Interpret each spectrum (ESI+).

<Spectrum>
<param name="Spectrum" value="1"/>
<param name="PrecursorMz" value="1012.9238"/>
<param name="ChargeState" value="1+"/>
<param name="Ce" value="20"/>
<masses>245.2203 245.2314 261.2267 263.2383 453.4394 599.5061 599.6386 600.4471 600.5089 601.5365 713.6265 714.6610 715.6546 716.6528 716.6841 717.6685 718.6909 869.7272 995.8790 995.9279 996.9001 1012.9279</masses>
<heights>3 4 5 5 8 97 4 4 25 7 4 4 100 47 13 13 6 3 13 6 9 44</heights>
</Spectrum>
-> The ion is C65H122NO6+. Likely class: Glycerolipids. Confidence 1.00. Observed at 11.0 min.
Fragment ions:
  263.2383 = C18H31O+
  599.5061 = C39H67O4+
  601.5365 = C36H73O6+
  714.6610 = C43H88NO6+
  715.6546 = C47H87O4+
  716.6528 = C46H86NO4+
  996.9001 = C64H118NO6+ loss of CH4
  1012.9279 = precursor

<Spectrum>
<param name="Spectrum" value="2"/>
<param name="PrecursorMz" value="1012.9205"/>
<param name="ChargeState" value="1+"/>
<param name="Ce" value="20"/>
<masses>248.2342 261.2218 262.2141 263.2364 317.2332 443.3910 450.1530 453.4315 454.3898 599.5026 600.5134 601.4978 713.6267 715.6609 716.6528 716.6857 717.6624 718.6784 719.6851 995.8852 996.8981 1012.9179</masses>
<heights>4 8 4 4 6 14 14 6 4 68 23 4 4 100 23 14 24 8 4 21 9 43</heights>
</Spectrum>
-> The ion is C65H122NO6+. Likely class: Glycerolipids. Confidence 1.00. Observed at 11.0 min.
Fragment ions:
  261.2218 = C18H29O+
  317.2332 = C17H33O5+
  443.3910 = C30H51O2+
  453.4315 = C29H57O3+
  599.5026 = C39H67O4+
  715.6609 = C47H87O4+
  716.6528 = C46H86NO4+
  716.6857 = C47H90NO3+
  996.8981 = C64H118NO6+ loss of CH4
  1012.9179 = precursor

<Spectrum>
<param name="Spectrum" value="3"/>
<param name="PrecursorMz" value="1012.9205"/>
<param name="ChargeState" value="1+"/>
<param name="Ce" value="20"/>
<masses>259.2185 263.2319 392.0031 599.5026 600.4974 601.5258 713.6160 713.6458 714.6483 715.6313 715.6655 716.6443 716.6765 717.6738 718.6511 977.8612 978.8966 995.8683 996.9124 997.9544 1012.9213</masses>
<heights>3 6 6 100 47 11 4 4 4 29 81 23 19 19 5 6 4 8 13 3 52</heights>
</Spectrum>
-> The ion is C65H122NO6+. Likely class: Glycerolipids. Confidence 0.99. Observed at 11.0 min.
Fragment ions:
  599.5026 = C39H67O4+
  600.4974 = C38H66NO4+
  713.6458 = C47H85O4+
  715.6655 = C47H87O4+
  716.6765 = C43H90NO6+
  717.6738 = C47H89O4+
  1012.9213 = precursor

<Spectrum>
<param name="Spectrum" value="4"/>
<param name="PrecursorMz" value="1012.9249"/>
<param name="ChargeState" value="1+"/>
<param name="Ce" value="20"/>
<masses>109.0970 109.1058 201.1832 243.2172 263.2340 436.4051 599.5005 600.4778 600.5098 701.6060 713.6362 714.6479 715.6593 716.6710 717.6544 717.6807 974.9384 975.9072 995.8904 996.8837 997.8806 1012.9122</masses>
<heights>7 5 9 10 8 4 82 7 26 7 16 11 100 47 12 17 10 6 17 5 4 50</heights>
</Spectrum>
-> The ion is C65H122NO6+. Likely class: Glycerolipids. Confidence 1.00. Observed at 11.0 min.
Fragment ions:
  599.5005 = C39H67O4+
  701.6060 = C45H81O5+
  715.6593 = C47H87O4+
  716.6710 = C43H90NO6+
  717.6807 = C47H89O4+

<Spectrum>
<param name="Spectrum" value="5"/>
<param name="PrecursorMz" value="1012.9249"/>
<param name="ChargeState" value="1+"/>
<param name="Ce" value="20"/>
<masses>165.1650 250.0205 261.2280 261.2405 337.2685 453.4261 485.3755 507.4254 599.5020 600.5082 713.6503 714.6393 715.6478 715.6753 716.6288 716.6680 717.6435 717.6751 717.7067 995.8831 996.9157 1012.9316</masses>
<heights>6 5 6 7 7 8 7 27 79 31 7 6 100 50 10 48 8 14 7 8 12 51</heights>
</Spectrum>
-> The ion is C65H122NO6+. Likely class: Glycerolipids. Confidence 0.98. Observed at 11.0 min.
Fragment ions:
  165.1650 = C12H21+
  261.2405 = C15H33O3+
  485.3755 = C35H49O+
  599.5020 = C39H67O4+
  714.6393 = C46H84NO4+
  715.6753 = C44H91O6+
  717.6435 = C46H85O5+
  717.6751 = C47H89O4+
  717.7067 = C48H93O3+
  1012.9316 = precursor

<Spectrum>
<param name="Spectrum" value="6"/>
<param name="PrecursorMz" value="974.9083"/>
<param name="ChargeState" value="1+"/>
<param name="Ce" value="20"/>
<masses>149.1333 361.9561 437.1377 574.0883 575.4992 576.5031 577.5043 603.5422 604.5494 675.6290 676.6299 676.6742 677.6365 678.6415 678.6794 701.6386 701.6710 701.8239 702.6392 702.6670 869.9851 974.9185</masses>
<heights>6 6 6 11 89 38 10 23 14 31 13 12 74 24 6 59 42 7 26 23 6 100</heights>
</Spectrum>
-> The ion is C62H120NO6+. Likely class: Glycerolipids. Confidence 0.97. Observed at 11.1 min.
Fragment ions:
  149.1333 = C11H17+
  575.4992 = C37H67O4+
  604.5494 = C35H74NO6+
  675.6290 = C44H83O4+
  678.6794 = C44H88NO3+
  701.6386 = C46H85O4+
  701.6710 = C43H89O6+
  974.9185 = precursor

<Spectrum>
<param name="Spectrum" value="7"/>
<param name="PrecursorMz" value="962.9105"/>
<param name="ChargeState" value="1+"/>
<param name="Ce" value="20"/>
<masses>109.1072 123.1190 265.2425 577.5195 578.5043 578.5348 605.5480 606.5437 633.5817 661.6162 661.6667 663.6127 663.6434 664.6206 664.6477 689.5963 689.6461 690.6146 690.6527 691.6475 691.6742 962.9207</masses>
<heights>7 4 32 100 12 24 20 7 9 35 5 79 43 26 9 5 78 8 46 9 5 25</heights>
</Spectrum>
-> The ion is C61H120NO6+. Likely class: Glycerolipids. Confidence 0.98. Observed at 11.1 min.
Fragment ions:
  577.5195 = C37H69O4+
  605.5480 = C39H73O4+
  606.5437 = C38H72NO4+
  633.5817 = C41H77O4+
  661.6162 = C43H81O4+
  664.6206 = C42H82NO4+
  689.6461 = C45H85O4+
  962.9207 = precursor

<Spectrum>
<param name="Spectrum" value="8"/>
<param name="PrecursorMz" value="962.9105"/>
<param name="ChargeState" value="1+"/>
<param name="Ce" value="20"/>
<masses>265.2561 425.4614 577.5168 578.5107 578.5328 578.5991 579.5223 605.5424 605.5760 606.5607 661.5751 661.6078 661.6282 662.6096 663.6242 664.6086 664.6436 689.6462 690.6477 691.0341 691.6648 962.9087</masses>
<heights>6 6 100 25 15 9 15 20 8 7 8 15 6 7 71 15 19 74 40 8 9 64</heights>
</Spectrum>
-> The ion is C61H120NO6+. Likely class: Glycerolipids. Confidence 1.00. Observed at 11.1 min.
Fragment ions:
  577.5168 = C37H69O4+
  578.5107 = C36H68NO4+
  661.6078 = C43H81O4+
  663.6242 = C43H83O4+
  689.6462 = C45H85O4+
  691.6648 = C45H87O4+
  962.9087 = precursor

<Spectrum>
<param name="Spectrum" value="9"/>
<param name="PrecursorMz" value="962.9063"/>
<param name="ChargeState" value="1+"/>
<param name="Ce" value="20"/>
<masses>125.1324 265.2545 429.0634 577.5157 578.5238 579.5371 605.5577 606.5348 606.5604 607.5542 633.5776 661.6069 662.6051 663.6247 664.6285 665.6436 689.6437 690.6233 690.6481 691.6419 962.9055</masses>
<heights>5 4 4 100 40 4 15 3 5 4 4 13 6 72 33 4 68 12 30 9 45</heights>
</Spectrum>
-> The ion is C61H120NO6+. Likely class: Glycerolipids. Confidence 1.00. Observed at 11.1 min.
Fragment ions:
  125.1324 = C9H17+
  265.2545 = C18H33O+
  577.5157 = C37H69O4+
  633.5776 = C41H77O4+
  662.6051 = C42H80NO4+
  663.6247 = C43H83O4+
  665.6436 = C43H85O4+
  689.6437 = C45H85O4+
  962.9055 = precursor

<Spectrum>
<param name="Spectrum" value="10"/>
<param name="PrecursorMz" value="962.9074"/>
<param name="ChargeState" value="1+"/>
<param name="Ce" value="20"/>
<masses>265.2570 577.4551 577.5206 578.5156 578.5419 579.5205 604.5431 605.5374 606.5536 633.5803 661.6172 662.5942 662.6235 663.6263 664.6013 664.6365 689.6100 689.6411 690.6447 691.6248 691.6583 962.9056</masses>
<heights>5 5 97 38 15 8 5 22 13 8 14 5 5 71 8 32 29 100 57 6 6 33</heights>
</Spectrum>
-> The ion is C61H120NO6+. Likely class: Glycerolipids. Confidence 1.00. Observed at 11.1 min.
Fragment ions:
  577.5206 = C37H69O4+
  578.5156 = C36H68NO4+
  633.5803 = C41H77O4+
  661.6172 = C43H81O4+
  663.6263 = C43H83O4+
  689.6411 = C45H85O4+
  690.6447 = C44H84NO4+
  691.6248 = C44H83O5+
  691.6583 = C45H87O4+
  962.9056 = precursor

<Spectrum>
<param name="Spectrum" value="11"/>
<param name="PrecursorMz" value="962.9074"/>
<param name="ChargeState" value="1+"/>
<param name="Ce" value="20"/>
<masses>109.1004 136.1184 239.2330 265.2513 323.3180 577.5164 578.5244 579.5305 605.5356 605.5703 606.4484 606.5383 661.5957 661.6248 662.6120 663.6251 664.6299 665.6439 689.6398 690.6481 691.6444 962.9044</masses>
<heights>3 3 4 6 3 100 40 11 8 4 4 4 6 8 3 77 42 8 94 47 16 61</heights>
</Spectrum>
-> Level 3: TG 58:1 | C61H116O6 | [M+NH4]+. Sum composition; the individual chains are not resolved. Observed at 11.1 min.
Fragment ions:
  265.2513 = C18H33O+
  577.5164 = C37H69O4+
  663.6251 = C43H83O4+
  665.6439 = C43H85O4+
  689.6398 = C45H85O4+
  962.9044 = precursor

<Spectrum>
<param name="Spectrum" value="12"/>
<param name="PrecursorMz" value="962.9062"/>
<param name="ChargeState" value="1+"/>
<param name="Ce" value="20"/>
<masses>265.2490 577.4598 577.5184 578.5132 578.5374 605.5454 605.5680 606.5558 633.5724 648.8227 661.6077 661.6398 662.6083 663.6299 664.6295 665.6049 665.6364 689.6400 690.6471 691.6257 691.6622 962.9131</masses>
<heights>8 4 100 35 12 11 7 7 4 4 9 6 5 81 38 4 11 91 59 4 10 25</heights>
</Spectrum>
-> The ion is C61H120NO6+. Likely class: Glycerolipids. Confidence 1.00. Observed at 11.1 min.
Fragment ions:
  577.5184 = C37H69O4+
  578.5132 = C36H68NO4+
  605.5454 = C39H73O4+
  661.6077 = C43H81O4+
  662.6083 = C42H80NO4+
  663.6299 = C43H83O4+
  664.6295 = C42H82NO4+
  665.6049 = C42H81O5+
  689.6400 = C45H85O4+
  691.6622 = C45H87O4+
  962.9131 = precursor

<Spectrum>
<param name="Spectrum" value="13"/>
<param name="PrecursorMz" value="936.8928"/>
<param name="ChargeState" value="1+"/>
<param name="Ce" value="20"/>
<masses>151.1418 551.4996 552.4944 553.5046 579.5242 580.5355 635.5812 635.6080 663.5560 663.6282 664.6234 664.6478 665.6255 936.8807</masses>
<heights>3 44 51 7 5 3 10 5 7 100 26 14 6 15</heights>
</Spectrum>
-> The ion is C59H118NO6+. Likely class: Glycerolipids. Confidence 0.99. Observed at 11.1 min.
Fragment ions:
  551.4996 = C35H67O4+
  552.4944 = C34H66NO4+
  663.6282 = C43H83O4+
  664.6234 = C42H82NO4+

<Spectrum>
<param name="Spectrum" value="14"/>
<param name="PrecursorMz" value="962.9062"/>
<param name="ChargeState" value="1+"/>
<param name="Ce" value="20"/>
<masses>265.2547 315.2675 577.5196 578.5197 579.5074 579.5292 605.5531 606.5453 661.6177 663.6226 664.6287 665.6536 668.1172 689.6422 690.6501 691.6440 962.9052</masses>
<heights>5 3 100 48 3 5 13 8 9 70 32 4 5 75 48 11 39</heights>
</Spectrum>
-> The ion is C61H120NO6+. Likely class: Glycerolipids. Confidence 1.00. Observed at 11.2 min.
Fragment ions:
  265.2547 = C18H33O+
  577.5196 = C37H69O4+
  605.5531 = C39H73O4+
  606.5453 = C38H72NO4+
  661.6177 = C43H81O4+
  689.6422 = C45H85O4+
  962.9052 = precursor

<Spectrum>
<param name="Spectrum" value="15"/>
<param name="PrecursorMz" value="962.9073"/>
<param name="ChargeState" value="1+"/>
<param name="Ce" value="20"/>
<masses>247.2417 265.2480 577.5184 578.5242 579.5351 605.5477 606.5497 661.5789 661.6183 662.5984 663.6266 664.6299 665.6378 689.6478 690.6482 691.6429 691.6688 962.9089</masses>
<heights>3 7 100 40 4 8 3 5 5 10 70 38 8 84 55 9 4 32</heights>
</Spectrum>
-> triacylglycerol; TG 58:1; C61H116O6; [M+NH4]+. Observed at 11.2 min.
Fragment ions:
  577.5184 = C37H69O4+
  579.5351 = C37H71O4+
  605.5477 = C39H73O4+
  661.6183 = C43H81O4+
  663.6266 = C43H83O4+
  689.6478 = C45H85O4+
  962.9089 = precursor

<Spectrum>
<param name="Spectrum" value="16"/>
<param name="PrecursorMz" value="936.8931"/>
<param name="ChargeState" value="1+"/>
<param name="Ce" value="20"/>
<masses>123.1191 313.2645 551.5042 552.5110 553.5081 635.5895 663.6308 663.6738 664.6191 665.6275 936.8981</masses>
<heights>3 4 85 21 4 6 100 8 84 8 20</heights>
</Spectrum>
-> The ion is C59H118NO6+. Likely class: Glycerolipids. Confidence 0.99. Observed at 11.2 min.
Fragment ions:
  551.5042 = C35H67O4+
  663.6308 = C43H83O4+
  664.6191 = C42H82NO4+
  936.8981 = precursor

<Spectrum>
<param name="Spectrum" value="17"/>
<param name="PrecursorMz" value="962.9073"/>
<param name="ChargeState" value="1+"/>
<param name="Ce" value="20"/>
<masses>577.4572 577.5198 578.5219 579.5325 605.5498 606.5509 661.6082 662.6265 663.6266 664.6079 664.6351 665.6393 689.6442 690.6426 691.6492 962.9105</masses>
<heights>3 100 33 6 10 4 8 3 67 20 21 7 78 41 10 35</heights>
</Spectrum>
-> The ion is C61H120NO6+. Likely class: Glycerolipids. Confidence 1.00. Observed at 11.2 min.
Fragment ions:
  577.5198 = C37H69O4+
  579.5325 = C37H71O4+
  605.5498 = C39H73O4+
  661.6082 = C43H81O4+
  663.6266 = C43H83O4+
  689.6442 = C45H85O4+
  690.6426 = C44H84NO4+
  962.9105 = precursor

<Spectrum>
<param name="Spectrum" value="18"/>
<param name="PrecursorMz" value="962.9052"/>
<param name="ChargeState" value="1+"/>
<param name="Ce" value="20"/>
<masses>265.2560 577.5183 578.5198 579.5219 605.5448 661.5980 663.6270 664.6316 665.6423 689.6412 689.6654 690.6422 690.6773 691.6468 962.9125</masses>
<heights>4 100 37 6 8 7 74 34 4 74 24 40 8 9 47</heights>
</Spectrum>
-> The ion is C61H120NO6+. Likely class: Glycerolipids. Confidence 1.00. Observed at 11.2 min.
Fragment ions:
  577.5183 = C37H69O4+
  663.6270 = C43H83O4+
  665.6423 = C43H85O4+
  689.6412 = C45H85O4+
  690.6422 = C44H84NO4+
  690.6773 = C45H88NO3+
  962.9125 = precursor

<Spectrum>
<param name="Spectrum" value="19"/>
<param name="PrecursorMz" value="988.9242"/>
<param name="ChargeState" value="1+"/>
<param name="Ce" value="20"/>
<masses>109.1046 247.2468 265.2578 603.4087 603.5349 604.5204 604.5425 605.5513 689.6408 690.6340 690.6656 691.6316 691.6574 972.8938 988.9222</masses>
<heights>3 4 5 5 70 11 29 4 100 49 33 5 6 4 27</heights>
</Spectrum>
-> The ion is C63H122NO6+. Likely class: Glycerolipids. Confidence 1.00. Observed at 11.2 min.
Fragment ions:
  603.5349 = C39H71O4+
  605.5513 = C39H73O4+
  689.6408 = C45H85O4+
  690.6340 = C44H84NO4+
  691.6574 = C45H87O4+
  972.8938 = C62H118NO6+ loss of CH4
  988.9222 = precursor

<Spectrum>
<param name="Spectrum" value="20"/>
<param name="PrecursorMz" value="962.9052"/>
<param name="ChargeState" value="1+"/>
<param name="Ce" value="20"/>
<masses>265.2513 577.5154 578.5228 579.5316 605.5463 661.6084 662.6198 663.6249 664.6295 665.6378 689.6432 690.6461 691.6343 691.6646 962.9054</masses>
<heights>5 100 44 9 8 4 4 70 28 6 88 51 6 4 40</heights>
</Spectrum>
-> The ion is C61H120NO6+. Likely class: Glycerolipids. Confidence 1.00. Observed at 11.2 min.
Fragment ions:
  265.2513 = C18H33O+
  577.5154 = C37H69O4+
  579.5316 = C37H71O4+
  605.5463 = C39H73O4+
  661.6084 = C43H81O4+
  663.6249 = C43H83O4+
  689.6432 = C45H85O4+
  691.6646 = C45H87O4+
  962.9054 = precursor

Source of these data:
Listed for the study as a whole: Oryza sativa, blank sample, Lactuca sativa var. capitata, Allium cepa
Acquired on: Waters Xevo G2 Q-Tof
Run details: biomaterial provider: National BioResource Project; strain: W1185; organism: Oryza glumipatula; tissue: caryopsis
Title: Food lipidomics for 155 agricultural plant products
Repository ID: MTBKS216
